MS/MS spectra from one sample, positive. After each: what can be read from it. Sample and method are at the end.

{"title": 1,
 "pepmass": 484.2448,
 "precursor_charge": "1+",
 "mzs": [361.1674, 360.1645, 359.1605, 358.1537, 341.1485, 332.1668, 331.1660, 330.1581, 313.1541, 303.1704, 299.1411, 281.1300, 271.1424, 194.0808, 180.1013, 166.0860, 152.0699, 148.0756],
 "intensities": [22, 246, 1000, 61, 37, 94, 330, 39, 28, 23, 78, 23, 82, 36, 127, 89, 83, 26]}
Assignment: Fragments: 271.1424 C16H19N2O2+, 180.1013 C10H14NO2+, 166.0860 C9H12NO2+, 152.0699 C8H10NO2+. Composition C26H34N3O6+; not identified further. Likely class: Tetrapyrroles and derivatives. Observed at 233 s.

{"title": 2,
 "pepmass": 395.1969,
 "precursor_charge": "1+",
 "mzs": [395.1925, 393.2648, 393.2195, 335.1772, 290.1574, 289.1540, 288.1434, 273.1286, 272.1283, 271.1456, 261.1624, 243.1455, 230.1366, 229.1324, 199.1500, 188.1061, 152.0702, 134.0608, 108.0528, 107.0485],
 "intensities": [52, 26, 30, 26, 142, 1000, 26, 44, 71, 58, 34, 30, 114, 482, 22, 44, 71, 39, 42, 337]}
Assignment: Likely formula C23H26N2O4 ([M+H]+, ion C23H27N2O4+). Observed at 257 s.

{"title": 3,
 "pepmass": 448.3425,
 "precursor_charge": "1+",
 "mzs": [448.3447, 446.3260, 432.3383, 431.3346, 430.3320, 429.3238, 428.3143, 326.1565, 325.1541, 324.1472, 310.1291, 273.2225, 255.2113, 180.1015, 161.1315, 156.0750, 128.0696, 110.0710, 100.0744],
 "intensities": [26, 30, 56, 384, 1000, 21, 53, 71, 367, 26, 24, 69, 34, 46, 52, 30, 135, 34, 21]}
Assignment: Peaks explained: 430.3320 C27H44NO3+, 161.1315 C12H17+, 128.0696 C6H10NO2+. Composition C27H46NO4+; not identified further. Likely class: Steroids and steroid derivatives. Observed at 224 s.

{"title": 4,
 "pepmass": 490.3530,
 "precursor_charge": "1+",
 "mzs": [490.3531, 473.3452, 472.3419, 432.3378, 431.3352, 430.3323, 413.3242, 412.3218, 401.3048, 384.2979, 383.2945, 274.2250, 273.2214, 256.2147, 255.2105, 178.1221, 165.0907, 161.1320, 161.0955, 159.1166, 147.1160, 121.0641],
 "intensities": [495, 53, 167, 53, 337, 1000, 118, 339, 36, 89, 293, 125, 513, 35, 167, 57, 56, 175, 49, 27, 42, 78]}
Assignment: Fragment formulas: 430.3323 C27H44NO3+, 273.2214 C19H29O+. Composition C29H48NO5+; not identified further. Likely class: Steroids and steroid derivatives. Observed at 241 s.

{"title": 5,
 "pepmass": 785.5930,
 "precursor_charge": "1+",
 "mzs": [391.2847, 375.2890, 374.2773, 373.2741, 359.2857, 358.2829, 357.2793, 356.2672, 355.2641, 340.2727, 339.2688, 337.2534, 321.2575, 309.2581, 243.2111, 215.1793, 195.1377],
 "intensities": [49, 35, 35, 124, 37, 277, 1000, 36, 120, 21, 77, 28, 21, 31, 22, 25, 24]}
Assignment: Main product ions: 373.2741 C24H37O3+, 357.2793 C24H37O2+. Composition C48H81O8+; not identified further. Likely class: Steroids and steroid derivatives. Observed at 306 s.
Candidates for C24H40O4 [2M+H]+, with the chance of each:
  Deoxycholic acid, CC(CCC(=O)O)C1CCC2C3CCC4CC(O)CCC4(C)C3CC(O)C12C 30%
  ChenoDeoxyCholic acid, CC(CCC(=O)O)C1CCC2C3C(O)CC4CC(O)CCC4(C)C3CCC12C 13%
  Hyodeoxycholic acid, CC(CCC(=O)O)C1CCC2C3CC(O)C4CC(O)CCC4(C)C3CCC12C 5%
  CC(CCC(=O)O)C1CCC2C3CCC4CC(O)CCC4(C)C3C(O)CC12C 4%
  1beta,3alpha-Dihydroxy-5beta-cholan-24-oic Acid, CC(CCC(=O)O)C1CCC2C3CCC4CC(O)CC(O)C4(C)C3CCC12C 3%
  something else 45%

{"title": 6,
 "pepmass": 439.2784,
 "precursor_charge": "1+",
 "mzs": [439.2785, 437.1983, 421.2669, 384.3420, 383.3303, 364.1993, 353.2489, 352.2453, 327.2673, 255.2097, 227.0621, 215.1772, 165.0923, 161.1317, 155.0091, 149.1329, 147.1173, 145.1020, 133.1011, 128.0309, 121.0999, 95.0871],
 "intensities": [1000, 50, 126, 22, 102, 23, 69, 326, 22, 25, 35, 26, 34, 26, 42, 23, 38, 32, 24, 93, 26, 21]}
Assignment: Fragment formulas: 421.2669 C21H38N2NaO5+, 227.0621 C7H12N2NaO5+, 161.1317 C12H17+, 147.1173 C11H15+, 128.0309 C3H7NNaO3+, 121.0999 C9H13+. Likely formula C21H40N2O6 ([M+Na]+, ion C21H40N2NaO6+). Likely class: Carboxylic acids and derivatives. Observed at 318 s.
Candidates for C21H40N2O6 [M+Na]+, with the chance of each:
  CCCCCCCCCCCCCC(O)CC(=O)NCC(=O)NC(CO)C(=O)O (in silico) 9%
  CC(C)CCCCCCCCCCC(O)CC(=O)NCC(=O)NC(CO)C(=O)O (in silico) 5%
  something else 86%

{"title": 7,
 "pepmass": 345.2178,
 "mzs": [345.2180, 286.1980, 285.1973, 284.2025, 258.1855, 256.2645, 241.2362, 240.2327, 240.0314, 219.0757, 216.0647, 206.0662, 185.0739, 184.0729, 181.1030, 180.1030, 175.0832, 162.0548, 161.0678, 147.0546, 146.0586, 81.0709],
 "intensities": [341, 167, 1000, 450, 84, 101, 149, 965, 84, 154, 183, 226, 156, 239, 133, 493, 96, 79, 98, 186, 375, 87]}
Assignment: Not annotated. Observed at 276 s.

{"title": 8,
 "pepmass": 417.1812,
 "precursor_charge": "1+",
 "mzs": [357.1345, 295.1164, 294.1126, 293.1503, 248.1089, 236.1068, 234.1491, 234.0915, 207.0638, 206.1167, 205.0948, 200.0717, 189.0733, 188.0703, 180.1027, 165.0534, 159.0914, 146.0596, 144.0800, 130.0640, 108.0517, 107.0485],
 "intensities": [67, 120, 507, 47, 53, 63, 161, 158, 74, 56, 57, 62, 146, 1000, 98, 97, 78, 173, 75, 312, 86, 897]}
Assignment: Fragment formulas: 294.1126 C18H16NO3+, 188.0703 C11H10NO2+, 107.0485 C7H7O+. Likely formula C25H24N2O4 ([M+H]+, ion C25H25N2O4+). Observed at 206 s.

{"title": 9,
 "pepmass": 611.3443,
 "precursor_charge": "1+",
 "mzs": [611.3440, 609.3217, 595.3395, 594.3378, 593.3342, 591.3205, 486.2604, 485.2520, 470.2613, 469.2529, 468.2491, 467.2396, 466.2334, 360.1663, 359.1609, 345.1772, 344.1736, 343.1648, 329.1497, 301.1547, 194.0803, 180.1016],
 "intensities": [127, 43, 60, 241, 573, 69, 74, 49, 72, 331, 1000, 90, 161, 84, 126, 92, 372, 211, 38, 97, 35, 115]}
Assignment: Fragments: 593.3342 C33H45N4O6+, 467.2396 C28H35O6+, 344.1736 C22H22N3O+, 343.1648 C19H23N2O4+, 301.1547 C17H21N2O3+, 180.1016 C10H14NO2+. Likely formula C33H46N4O7 ([M+H]+, ion C33H47N4O7+). Likely class: Tetrapyrroles and derivatives. Observed at 212 s.
Candidates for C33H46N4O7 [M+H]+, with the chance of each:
  CCC1C(C=C2NC(Cc3[nH]c(CC4NC(=O)C(C(C)O)=C4C)c(C)c3CCC(=O)O)=C(CCC(=O)O)C2C)NC(=O)C1C 6%
  CC=C1C(O)NC(Cc2[nH]c(C=c3[nH]c(=C(O)C4NC(=O)C(C)C4CC)c(C)c3CCC(=O)O)c(CCC(=O)O)c2C)C1C 6%
  something else 88%

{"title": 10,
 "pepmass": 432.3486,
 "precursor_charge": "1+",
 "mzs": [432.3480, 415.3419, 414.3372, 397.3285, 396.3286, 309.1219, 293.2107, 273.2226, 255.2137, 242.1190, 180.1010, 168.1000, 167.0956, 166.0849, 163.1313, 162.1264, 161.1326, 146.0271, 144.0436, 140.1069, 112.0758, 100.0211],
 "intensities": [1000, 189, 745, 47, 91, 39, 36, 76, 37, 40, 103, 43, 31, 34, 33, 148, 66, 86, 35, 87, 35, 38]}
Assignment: Likely formula C27H45NO3 ([M+H]+, ion C27H46NO3+). Likely class: Steroids and steroid derivatives. Observed at 237 s.

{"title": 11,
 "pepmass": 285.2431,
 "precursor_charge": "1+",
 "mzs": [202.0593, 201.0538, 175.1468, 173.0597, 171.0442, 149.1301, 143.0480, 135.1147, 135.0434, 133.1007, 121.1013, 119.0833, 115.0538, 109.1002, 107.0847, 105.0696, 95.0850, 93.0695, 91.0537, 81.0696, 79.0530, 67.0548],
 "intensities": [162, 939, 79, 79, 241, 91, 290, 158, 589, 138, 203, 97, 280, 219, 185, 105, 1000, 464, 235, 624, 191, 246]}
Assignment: Main product ions: 95.0850 C7H11+, 81.0696 C6H9+. Composition C17H33O3+; not identified further. Observed at 298 s.

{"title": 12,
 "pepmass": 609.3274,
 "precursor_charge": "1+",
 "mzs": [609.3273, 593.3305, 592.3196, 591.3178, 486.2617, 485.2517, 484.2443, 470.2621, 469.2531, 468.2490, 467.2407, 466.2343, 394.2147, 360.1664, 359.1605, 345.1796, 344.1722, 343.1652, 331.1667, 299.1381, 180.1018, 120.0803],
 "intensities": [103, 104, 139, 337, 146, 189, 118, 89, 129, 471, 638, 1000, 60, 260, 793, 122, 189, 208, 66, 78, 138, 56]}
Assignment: Assigned ions: 591.3178 C33H43N4O6+, 486.2617 C31H36NO4+, 485.2517 C28H37O7+, 467.2407 C28H35O6+, 343.1652 C19H23N2O4+, 180.1018 C10H14NO2+. Likely formula C33H44N4O7 ([M+H]+, ion C33H45N4O7+). Likely class: Tetrapyrroles and derivatives. Observed at 208 s.

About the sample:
Species: Homo sapiens
MS platform: maXis
Preparation in this study: Fecal reference materials analysed by LC-QTOF (maXis) in positive polarity; blanks and pooled QC mix injected between sample batches.
Method: positive polarity, maXis Q-TOF
Material: homogenized human fecal material
Data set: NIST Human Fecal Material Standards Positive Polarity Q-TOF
